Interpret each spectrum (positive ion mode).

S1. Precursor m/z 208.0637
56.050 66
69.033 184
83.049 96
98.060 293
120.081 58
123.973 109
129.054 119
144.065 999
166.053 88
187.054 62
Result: Ion C7H14NO4S+, likely [M+H]+ of C7H13NO4S; structure open. Confidence 0.99. Retention 20 s.
Structure candidates for C7H13NO4S [M+H]+, most likely first: N-Acetylmethionine sulfoxide, CC(=O)NC(CCS(C)=O)C(=O)O 0.46; other 0.54
Assigned peaks: 56.050 C3H6N+; 69.033 C4H5O+; 83.049 C5H7O+; 98.060 C5H8NO+; 129.054 C6H9O3+ (loss of CH5NOS); 144.065 C6H10NO3+ (loss of CH4OS); 166.053 C5H12NO3S+ (loss of C2H2O)

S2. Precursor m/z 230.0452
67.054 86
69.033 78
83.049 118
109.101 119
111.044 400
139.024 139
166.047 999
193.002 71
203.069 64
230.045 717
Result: Ion C7H13NNaO4S+, likely [M+Na]+ of C7H13NO4S; structure open. Confidence 0.93. Retention 22 s.
Structure candidates for C7H13NO4S [M+Na]+, most likely first: N-Acetylmethionine sulfoxide, CC(=O)NC(CCS(C)=O)C(=O)O 0.11; other 0.89
Assigned peaks: 67.054 C5H7+; 69.033 C4H5O+; 83.049 C5H7O+; 111.044 C6H7O2+; 166.047 C6H9NNaO3+ (loss of CH4OS); 230.045 C7H13NNaO4S+ (precursor)

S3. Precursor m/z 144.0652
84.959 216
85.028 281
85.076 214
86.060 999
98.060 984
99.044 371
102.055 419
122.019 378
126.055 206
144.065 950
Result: Ion formula C6H10NO3+; adduct and structure open. May be an in-source fragment. Confidence 0.99. Retention 22 s.
Assigned peaks: 85.028 C4H5O2+ (loss of C2H5NO); 86.060 C4H8NO+ (loss of C2H2O2); 98.060 C5H8NO+ (loss of CH2O2); 99.044 C5H7O2+ (loss of CH3NO); 102.055 C4H8NO2+ (loss of C2H2O); 126.055 C6H8NO2+ (loss of H2O); 144.065 C6H10NO3+ (precursor)

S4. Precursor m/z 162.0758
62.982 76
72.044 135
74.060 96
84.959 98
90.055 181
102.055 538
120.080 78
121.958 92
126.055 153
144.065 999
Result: Ion C6H12NO4+, likely [M+H]+ of C6H11NO4; structure open. Confidence 0.91. Retention 23 s.
Assigned peaks: 72.044 C3H6NO+ (loss of C3H6O3); 74.060 C3H8NO+ (loss of C3H4O3); 90.055 C3H8NO2+ (loss of C3H4O2); 102.055 C4H8NO2+ (loss of C2H4O2); 126.055 C6H8NO2+ (loss of 2 H2O); 144.065 C6H10NO3+ (loss of H2O)

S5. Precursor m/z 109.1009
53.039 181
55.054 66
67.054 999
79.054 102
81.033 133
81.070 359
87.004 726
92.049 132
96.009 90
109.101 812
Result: Ion formula C8H13+; adduct and structure open. May be an in-source fragment. Confidence 1.00. Retention 25 s.
Assigned peaks: 53.039 C4H5+ (loss of C4H8); 55.054 C4H7+ (loss of C4H6); 67.054 C5H7+ (loss of C3H6); 79.054 C6H7+ (loss of C2H6); 81.070 C6H9+ (loss of C2H4); 109.101 C8H13+ (precursor)

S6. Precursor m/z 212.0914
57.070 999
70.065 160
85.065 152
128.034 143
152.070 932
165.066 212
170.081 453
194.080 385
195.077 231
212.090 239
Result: Ion formula C10H14NO4+; adduct and structure open. Confidence 0.99. Retention 28 s.
Assigned peaks: 57.070 C4H9+; 70.065 C4H8N+; 85.065 C5H9O+; 128.034 C5H6NO3+ (loss of C5H8O); 152.070 C8H10NO2+ (loss of C2H4O2); 170.081 C8H12NO3+ (loss of C2H2O); 194.080 C10H12NO3+ (loss of H2O); 212.090 C10H14NO4+ (precursor)

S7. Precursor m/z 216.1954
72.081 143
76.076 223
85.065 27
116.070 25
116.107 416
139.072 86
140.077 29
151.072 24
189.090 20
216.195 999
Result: Ion C12H26NO2+, likely [M+H]+ of C12H25NO2; structure open. Confidence 0.94. Retention 28 s.
Structure candidates for C12H25NO2 [M+H]+, most likely first: 1-(2-hydroxypropyl)-2,2,6,6-tetramethylpiperidin-4-ol, CC(O)CN1C(C)(C)CC(O)CC1(C)C 0.30; 1-(3-hydroxypropyl)-2,2,6,6-tetramethylpiperidin-4-ol, CC1(C)CC(O)CC(C)(C)N1CCCO (in silico) 0.08; 1-(2-methoxyethyl)-2,2,6,6-tetramethylpiperidin-4-ol, COCCN1C(C)(C)CC(O)CC1(C)C 0.04; other 0.58
Assigned peaks: 72.081 C4H10N+; 76.076 C3H10NO+; 85.065 C5H9O+; 116.070 C5H10NO2+; 116.107 C6H14NO+; 216.195 C12H26NO2+ (precursor)

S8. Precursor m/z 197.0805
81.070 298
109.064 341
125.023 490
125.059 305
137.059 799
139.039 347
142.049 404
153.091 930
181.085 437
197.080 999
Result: Ion formula C10H13O4+; adduct and structure open. Confidence 0.99. Retention 28 s.
Assigned peaks: 81.070 C6H9+; 109.064 C7H9O+ (loss of C3H4O3); 125.023 C6H5O3+ (loss of C4H8O); 125.059 C7H9O2+ (loss of C3H4O2); 137.059 C8H9O2+ (loss of C2H4O2); 139.039 C7H7O3+ (loss of C3H6O); 153.091 C9H13O2+ (loss of CO2); 197.080 C10H13O4+ (precursor)

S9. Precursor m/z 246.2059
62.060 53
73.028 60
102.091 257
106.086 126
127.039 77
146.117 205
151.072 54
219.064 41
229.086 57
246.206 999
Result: Ion formula C13H28NO3+; adduct and structure open. Confidence 0.93. Retention 29 s.
Assigned peaks: 62.060 C2H8NO+; 73.028 C3H5O2+; 102.091 C5H12NO+; 106.086 C4H12NO2+; 146.117 C7H16NO2+; 246.206 C13H28NO3+ (precursor)

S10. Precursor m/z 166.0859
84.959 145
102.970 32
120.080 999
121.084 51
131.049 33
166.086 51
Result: C9H11NO2, seen as [M+H]+. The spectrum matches Phenylalanine, NC(Cc1ccccc1)C(=O)O (MSI level 2). Retention 29 s.
Assigned peaks: 120.080 C8H10N+ (loss of CH2O2); 131.049 C9H7O+ (loss of H2O + NH3); 166.086 C9H12NO2+ (precursor)

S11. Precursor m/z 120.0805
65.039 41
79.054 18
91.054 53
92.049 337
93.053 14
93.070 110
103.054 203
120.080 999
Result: Ion formula C8H10N+; adduct and structure open. Confidence 1.00. Retention 29 s.
Assigned peaks: 65.039 C5H5+ (loss of C3H5N); 79.054 C6H7+ (loss of C2H3N); 91.054 C7H7+ (loss of CH3N); 92.049 C6H6N+ (loss of C2H4); 93.070 C7H9+ (loss of HCN); 103.054 C8H7+ (loss of NH3); 120.080 C8H10N+ (precursor)

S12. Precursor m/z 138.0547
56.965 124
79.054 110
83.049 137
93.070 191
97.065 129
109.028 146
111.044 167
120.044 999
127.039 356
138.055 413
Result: Ion formula C7H8NO2+; adduct and structure open. Confidence 1.00. Retention 29 s.
Assigned peaks: 79.054 C6H7+ (loss of CHNO2); 83.049 C5H7O+ (loss of C2HNO); 109.028 C6H5O2+ (loss of CH3N); 111.044 C6H7O2+ (loss of HCN); 120.044 C7H6NO+ (loss of H2O); 138.055 C7H8NO2+ (precursor)

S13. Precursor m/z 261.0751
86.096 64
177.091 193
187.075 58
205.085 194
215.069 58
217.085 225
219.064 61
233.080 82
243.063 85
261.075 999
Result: Formula C14H12O5 ([M+H]+), rings plus double bonds: 9. No structure assigned. Retention 30 s.
Assigned peaks: 177.091 C11H13O2+ (loss of C3O3); 187.075 C12H11O2+ (loss of C2H2O3); 205.085 C12H13O3+ (loss of C2O2); 215.069 C13H11O3+ (loss of CH2O2); 217.085 C13H13O3+ (loss of CO2); 219.064 C12H11O4+ (loss of C2H2O); 233.080 C13H13O4+ (loss of CO); 261.075 C14H13O5+ (precursor)

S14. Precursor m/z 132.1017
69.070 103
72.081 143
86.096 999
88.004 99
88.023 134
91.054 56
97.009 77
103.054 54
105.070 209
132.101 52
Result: Ion C6H14NO2+, likely [M+H]+ of C6H13NO2; structure open. Confidence 0.94. Retention 30 s.
Structure candidates for C6H13NO2 [M+H]+, most likely first: Leucine, CC(C)CC(N)C(=O)O 0.48; Isoleucine, CCC(C)C(N)C(=O)O 0.08; Norleucine, CCCCC(N)C(=O)O 0.03; other 0.41
Assigned peaks: 69.070 C5H9+ (loss of CH5NO2); 72.081 C4H10N+ (loss of C2H4O2); 86.096 C5H12N+ (loss of CH2O2); 132.101 C6H14NO2+ (precursor)

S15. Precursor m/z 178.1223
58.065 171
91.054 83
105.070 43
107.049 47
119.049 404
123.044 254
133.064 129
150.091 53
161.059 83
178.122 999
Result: Ion formula C11H16NO+; adduct and structure open. Confidence 0.96. Retention 32 s.
Structure candidates for C11H16NO [M]+, most likely first: (2-formylphenyl)methyl-trimethylazanium, C[N+](C)(C)Cc1ccccc1C=O 0.25; trimethyl(phenacyl)azanium, C[N+](C)(C)CC(=O)c1ccccc1 0.04; (3-formylphenyl)methyl-trimethylazanium, C[N+](C)(C)Cc1cccc(C=O)c1 0.03; other 0.68
Assigned peaks: 58.065 C3H8N+; 91.054 C7H7+ (loss of C4H9NO); 105.070 C8H9+ (loss of C3H7NO); 107.049 C7H7O+ (loss of C4H9N); 119.049 C8H7O+ (loss of C3H9N); 133.064 C9H9O+ (loss of C2H7N); 150.091 C9H12NO+ (loss of C2H4); 178.122 C11H16NO+ (precursor)

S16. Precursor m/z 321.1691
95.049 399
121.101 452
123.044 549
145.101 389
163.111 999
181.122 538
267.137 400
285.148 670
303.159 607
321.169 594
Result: Ion C18H25O5+, likely [M+H]+ of C18H24O5; structure open. Confidence 0.93. Retention 34 s.
Structure candidates for C18H24O5 [M+H]+, most likely first: CC12CCC3C(CCC4(O)C(O)C(=O)C=CC34O)C1CCC2=O 0.04; Tricycloalternarene L, CC(CCC(=O)O)C1=CCC2(C)OC3=C(CC12)C(=O)CCC3O 0.03; Tricycloalternarene a, CC(CCC(=O)O)C1=CCC2(C)OC3=C(CC12)C(=O)C(O)CC3 0.03; other 0.90
Assigned peaks: 95.049 C6H7O+; 123.044 C7H7O2+; 145.101 C11H13+; 163.111 C11H15O+; 181.122 C11H17O2+; 267.137 C18H19O2+ (loss of 3 H2O); 285.148 C18H21O3+ (loss of 2 H2O); 303.159 C18H23O4+ (loss of H2O); 321.169 C18H25O5+ (precursor)

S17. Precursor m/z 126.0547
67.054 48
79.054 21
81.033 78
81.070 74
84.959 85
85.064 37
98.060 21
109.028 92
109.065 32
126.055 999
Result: Ion formula C6H8NO2+; adduct and structure open. Confidence 0.97. Retention 38 s.
Assigned peaks: 67.054 C5H7+ (loss of CHNO2); 81.033 C5H5O+ (loss of CH3NO); 98.060 C5H8NO+ (loss of CO); 109.028 C6H5O2+ (loss of NH3); 126.055 C6H8NO2+ (precursor)

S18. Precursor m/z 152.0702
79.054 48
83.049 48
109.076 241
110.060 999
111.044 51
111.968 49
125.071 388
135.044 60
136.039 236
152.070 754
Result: Ion formula C8H10NO2+; adduct and structure open. Confidence 1.00. Retention 39 s.
Structure candidates for C8H9NO2 [M+H]+, most likely first: Acetaminophen, CC(=O)Nc1ccc(O)cc1 0.18; 1-(4-amino-2-hydroxyphenyl)ethanone, CC(=O)c1ccc(N)cc1O 0.05; 3-Acetamidophenol, CC(=O)Nc1cccc(O)c1 0.04; other 0.73
Assigned peaks: 79.054 C6H7+ (loss of C2H3NO2); 83.049 C5H7O+ (loss of C3H3NO); 110.060 C6H8NO+ (loss of C2H2O); 111.044 C6H7O2+ (loss of C2H3N); 135.044 C8H7O2+ (loss of NH3); 136.039 C7H6NO2+ (loss of CH4); 152.070 C8H10NO2+ (precursor)

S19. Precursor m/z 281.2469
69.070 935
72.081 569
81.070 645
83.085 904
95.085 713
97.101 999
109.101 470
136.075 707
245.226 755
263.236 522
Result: Ion formula C18H33O2+; adduct and structure open. Likely class: Fatty Acyls. Confidence 1.00. Retention 40 s.
Assigned peaks: 69.070 C5H9+; 81.070 C6H9+; 83.085 C6H11+; 95.085 C7H11+; 97.101 C7H13+; 109.101 C8H13+; 245.226 C18H29+ (loss of 2 H2O); 263.236 C18H31O+ (loss of H2O)

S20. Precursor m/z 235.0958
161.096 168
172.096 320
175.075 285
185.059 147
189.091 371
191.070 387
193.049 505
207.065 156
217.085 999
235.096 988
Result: Ion C13H15O4+, likely [M+H]+ of C13H14O4; structure open. Confidence 0.81. Retention 41 s.
Assigned peaks: 161.096 C11H13O+ (loss of C2H2O3); 175.075 C11H11O2+ (loss of C2H4O2); 185.059 C12H9O2+ (loss of CH6O2); 189.091 C12H13O2+ (loss of CH2O2); 191.070 C11H11O3+ (loss of C2H4O); 193.049 C10H9O4+ (loss of C3H6); 207.065 C11H11O4+ (loss of C2H4); 217.085 C13H13O3+ (loss of H2O); 235.096 C13H15O4+ (precursor)

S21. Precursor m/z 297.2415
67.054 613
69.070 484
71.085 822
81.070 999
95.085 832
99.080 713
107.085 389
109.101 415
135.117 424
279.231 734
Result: Ion formula C18H33O3+; adduct and structure open. Confidence 1.00. Retention 43 s.
Assigned peaks: 67.054 C5H7+; 69.070 C5H9+; 71.085 C5H11+; 81.070 C6H9+; 95.085 C7H11+; 99.080 C6H11O+; 107.085 C8H11+; 109.101 C8H13+; 135.117 C10H15+; 279.231 C18H31O2+ (loss of H2O)

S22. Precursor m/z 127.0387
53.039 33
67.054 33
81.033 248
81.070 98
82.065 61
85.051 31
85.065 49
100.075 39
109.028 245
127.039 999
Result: Ion formula C6H7O3+; adduct and structure open. Confidence 1.00. Retention 44 s.
Assigned peaks: 53.039 C4H5+ (loss of C2H2O3); 81.033 C5H5O+ (loss of CH2O2); 109.028 C6H5O2+ (loss of H2O); 127.039 C6H7O3+ (precursor)

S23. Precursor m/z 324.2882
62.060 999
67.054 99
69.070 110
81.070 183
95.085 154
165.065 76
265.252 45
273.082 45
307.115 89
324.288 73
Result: [M+H]+ of NAE 18:2, C20H37NO2. Confidence 0.96. Retention 45 s.
Assigned peaks: 62.060 C2H8NO+; 67.054 C5H7+; 69.070 C5H9+; 81.070 C6H9+; 95.085 C7H11+; 265.252 C18H33O+ (loss of C2H5NO); 324.288 C20H38NO2+ (precursor)

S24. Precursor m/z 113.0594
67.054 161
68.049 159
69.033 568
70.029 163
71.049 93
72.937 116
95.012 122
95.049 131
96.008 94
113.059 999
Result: Ion formula C6H9O2+; adduct and structure open. Confidence 1.00. Retention 49 s.
Structure candidates for C6H10O3 [M+H-H2O]+, most likely first: (Hydroxyethyl)methacrylate, C=C(C)C(=O)OCCO 0.14; other 0.86
Assigned peaks: 67.054 C5H7+ (loss of CH2O2); 69.033 C4H5O+ (loss of C2H4O); 71.049 C4H7O+ (loss of C2H2O); 95.049 C6H7O+ (loss of H2O); 113.059 C6H9O2+ (precursor)

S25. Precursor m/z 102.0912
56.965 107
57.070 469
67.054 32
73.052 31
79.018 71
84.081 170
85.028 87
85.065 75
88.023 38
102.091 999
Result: Ion formula C5H12NO+; adduct and structure open. Confidence 1.00. Retention 49 s.
Assigned peaks: 57.070 C4H9+ (loss of CH3NO); 67.054 C5H7+ (loss of H2O + NH3); 84.081 C5H10N+ (loss of H2O); 85.065 C5H9O+ (loss of NH3); 102.091 C5H12NO+ (precursor)

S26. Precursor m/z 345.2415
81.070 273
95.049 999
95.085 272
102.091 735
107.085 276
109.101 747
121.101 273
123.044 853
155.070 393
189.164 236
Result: Ion formula C22H33O3+; adduct and structure open. Confidence 1.00. Retention 50 s.
Structure candidates for C22H32O3 [M+H]+, most likely first: Tricycloalternarene 5b, COC1CCC2=C(CC3C(C(C)=CCC=C(C)C)CCC3(C)O2)C1=O 0.08; Tricycloalternarene 5a, COC1CCC(=O)C2=C1OC1(C)CCC(C(C)=CCC=C(C)C)C1C2 0.06; other 0.86
Assigned peaks: 81.070 C6H9+; 95.049 C6H7O+; 95.085 C7H11+; 107.085 C8H11+; 109.101 C8H13+; 123.044 C7H7O2+; 155.070 C8H11O3+; 189.164 C14H21+

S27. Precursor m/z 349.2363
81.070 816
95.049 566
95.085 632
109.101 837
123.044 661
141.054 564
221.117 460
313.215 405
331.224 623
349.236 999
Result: Ion formula C21H33O4+; adduct and structure open. Confidence 1.00. Retention 51 s.
Assigned peaks: 81.070 C6H9+; 95.049 C6H7O+; 95.085 C7H11+; 109.101 C8H13+; 123.044 C7H7O2+; 141.054 C7H9O3+; 221.117 C13H17O3+; 313.215 C21H29O2+ (loss of 2 H2O); 349.236 C21H33O4+ (precursor)

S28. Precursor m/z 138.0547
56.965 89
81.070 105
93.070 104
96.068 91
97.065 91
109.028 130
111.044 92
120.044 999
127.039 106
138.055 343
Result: Ion formula C7H8NO2+; adduct and structure open. Confidence 1.00. Retention 54 s.
Assigned peaks: 109.028 C6H5O2+ (loss of CH3N); 111.044 C6H7O2+ (loss of HCN); 120.044 C7H6NO+ (loss of H2O); 138.055 C7H8NO2+ (precursor)

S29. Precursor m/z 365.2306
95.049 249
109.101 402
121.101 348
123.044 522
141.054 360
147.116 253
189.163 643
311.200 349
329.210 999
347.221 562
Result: Ion formula C21H33O5+; adduct and structure open. Confidence 1.00. Retention 57 s.
Assigned peaks: 95.049 C6H7O+; 109.101 C8H13+; 123.044 C7H7O2+; 141.054 C7H9O3+; 147.116 C11H15+; 189.163 C14H21+; 311.200 C21H27O2+ (loss of 3 H2O); 329.210 C21H29O3+ (loss of 2 H2O); 347.221 C21H31O4+ (loss of H2O)

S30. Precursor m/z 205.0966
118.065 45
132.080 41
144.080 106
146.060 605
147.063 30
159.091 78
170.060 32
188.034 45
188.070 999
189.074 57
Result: [M+H]+ of Tryptophan (C11H12N2O2); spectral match. OC(=O)C(N)Cc1c[nH]c2ccccc12 Alternative with the same formula: O=C(O)CNCc1c[nH]c2ccccc12. Retention 57 s.
Assigned peaks: 118.065 C8H8N+ (loss of C3H5NO2); 132.080 C9H10N+ (loss of C2H3NO2); 144.080 C10H10N+ (loss of CH3NO2); 146.060 C9H8NO+ (loss of C2H5NO); 159.091 C10H11N2+ (loss of CH2O2); 170.060 C11H8NO+ (loss of H2O + NH3); 188.070 C11H10NO2+ (loss of NH3)

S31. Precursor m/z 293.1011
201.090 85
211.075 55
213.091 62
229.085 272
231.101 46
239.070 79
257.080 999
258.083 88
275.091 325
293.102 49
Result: Putatively Altenuene (C15H16O6, [M+H]+): COc1cc(O)c2c(c1)C1=CC(O)C(O)CC1(C)OC2=O. Retention 58 s.
Assigned peaks: 201.090 C13H13O2+ (loss of C2H4O4); 211.075 C14H11O2+ (loss of CH6O4); 213.091 C14H13O2+ (loss of CH4O4); 229.085 C14H13O3+ (loss of CH2O2 + H2O); 231.101 C14H15O3+ (loss of CH2O3); 239.070 C15H11O3+ (loss of 3 H2O); 257.080 C15H13O4+ (loss of 2 H2O); 275.091 C15H15O5+ (loss of H2O); 293.102 C15H17O6+ (precursor)

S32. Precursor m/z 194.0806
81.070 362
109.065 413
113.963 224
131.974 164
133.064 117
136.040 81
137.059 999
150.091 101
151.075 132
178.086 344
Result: Ion formula C10H12NO3+; adduct and structure open. Confidence 0.96. Retention 60 s.
Assigned peaks: 81.070 C6H9+; 109.065 C7H9O+ (loss of C3H3NO2); 133.064 C9H9O+ (loss of CH3NO2); 136.040 C7H6NO2+ (loss of C3H6O); 137.059 C8H9O2+ (loss of C2H3NO); 150.091 C9H12NO+ (loss of CO2); 151.075 C9H11O2+ (loss of HNCO)

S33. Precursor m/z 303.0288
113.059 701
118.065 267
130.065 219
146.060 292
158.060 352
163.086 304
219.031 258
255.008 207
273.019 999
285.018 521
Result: Ion C12H13Cl2N2O3+, likely [M+H]+ of C12H12Cl2N2O3; structure open. Confidence 0.92. Retention 60 s.
Assigned peaks: 113.059 C6H9O2+; 118.065 C8H8N+; 130.065 C9H8N+; 146.060 C9H8NO+; 158.060 C10H8NO+; 163.086 C9H11N2O+; 219.031 C11H8ClN2O+ (loss of CH5ClO2); 255.008 C11H9Cl2N2O+ (loss of CH4O2); 273.019 C11H11Cl2N2O2+ (loss of CH2O); 285.018 C12H11Cl2N2O2+ (loss of H2O)

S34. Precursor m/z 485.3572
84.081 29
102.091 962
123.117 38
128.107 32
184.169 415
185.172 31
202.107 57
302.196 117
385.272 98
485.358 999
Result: Ion C26H49N2O6+, likely [M+H]+ of C26H48N2O6; structure open. Confidence 0.98. Retention 63 s.
Structure candidates for C26H48N2O6 [M+H]+, most likely first: CC1(C)CC(OC(=O)CCC(=O)OC2CC(C)(C)N(CCO)C(C)(C)C2)CC(C)(C)N1CCO 0.49; CCON1C(C)(C)CC(OC(=O)CCC(=O)OC2CC(C)(C)N(OCC)C(C)(C)C2)CC1(C)C 0.05; other 0.46
Assigned peaks: 102.091 C5H12NO+; 184.169 C11H22NO+; 202.107 C9H16NO4+; 302.196 C15H28NO5+; 385.272 C25H37O3+; 485.358 C26H49N2O6+ (precursor)

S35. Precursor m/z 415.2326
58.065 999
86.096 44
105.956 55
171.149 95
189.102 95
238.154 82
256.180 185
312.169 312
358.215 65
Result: C22H30N4O4, [M+H]+: Tentoxin or an isomer (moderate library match). CC(C)CC1NC(=O)C(C)N(C)C(=O)CNC(=O)C(=Cc2ccccc2)N(C)C1=O. Retention 64 s.
Assigned peaks: 58.065 C3H8N+; 86.096 C5H12N+; 171.149 C9H19N2O+; 189.102 C11H13N2O+; 238.154 C12H20N3O2+; 256.180 C16H22N3+; 312.169 C18H22N3O2+

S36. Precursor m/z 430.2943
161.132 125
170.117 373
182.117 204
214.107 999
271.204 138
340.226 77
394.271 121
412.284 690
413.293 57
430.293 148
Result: Level 3: C26H39NO4 | [M+H]+ | CCC(C)c1c(O)c(C(=O)C2C3C(C)CC(C)CC3C=CC2C2(C)OC2C)c(O)n1C or isomer. Retention 64 s.
Assigned peaks: 161.132 C12H17+; 170.117 C9H16NO2+; 182.117 C10H16NO2+; 214.107 C10H16NO4+; 340.226 C22H30NO2+ (loss of C4H10O2); 412.284 C26H38NO3+ (loss of H2O); 430.293 C26H40NO4+ (precursor)

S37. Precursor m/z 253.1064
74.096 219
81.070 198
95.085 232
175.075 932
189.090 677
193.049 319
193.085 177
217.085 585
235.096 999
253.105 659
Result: Ion C13H17O5+, likely [M+H]+ of C13H16O5; structure open. Confidence 0.91. Retention 65 s.
Assigned peaks: 81.070 C6H9+; 95.085 C7H11+; 175.075 C11H11O2+ (loss of C2H6O3); 189.090 C12H13O2+ (loss of CH2O2 + H2O); 193.049 C10H9O4+ (loss of C3H8O); 193.085 C11H13O3+ (loss of C2H4O2); 217.085 C13H13O3+ (loss of 2 H2O); 235.096 C13H15O4+ (loss of H2O); 253.105 C13H17O5+ (precursor)

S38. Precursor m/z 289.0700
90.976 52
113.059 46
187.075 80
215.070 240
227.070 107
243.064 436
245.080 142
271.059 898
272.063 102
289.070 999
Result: Ion C15H13O6+, likely [M+H]+ of C15H12O6; structure open. Confidence 0.98. Retention 66 s.
Structure candidates for C15H12O6 [M+H]+, most likely first: Dehydroaltenusin, COc1cc(O)c2c(c1)C1=CC(=O)C(O)=CC1(C)OC2=O 0.30; COc1cc(O)c2c(c1)C1(C=C(O)C(=O)C=C1C)OC2=O 0.12; Alterlactone, COc1cc(O)c2c(c1)-c1cc(O)c(O)cc1COC2=O 0.07; COc1cc(O)c2c(c1)C(=O)C1=C(C(=O)OC(C)C1)C2=O 0.03; other 0.48
Assigned peaks: 187.075 C12H11O2+; 215.070 C13H11O3+ (loss of C2H2O3); 227.070 C14H11O3+ (loss of CH2O3); 243.064 C14H11O4+ (loss of CH2O2); 245.080 C14H13O4+ (loss of CO2); 271.059 C15H11O5+ (loss of H2O); 289.070 C15H13O6+ (precursor)

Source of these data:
Organism or sample type: Alternaria
MS platform: Q Exactive
Sample metadata: extract: ethyl acetate; time: 3 weeks; material: fungal culture extract; method: C18 reverse phase, positive ESI, Q Exactive
Study: Chemical and Genetic Fungal Diversity
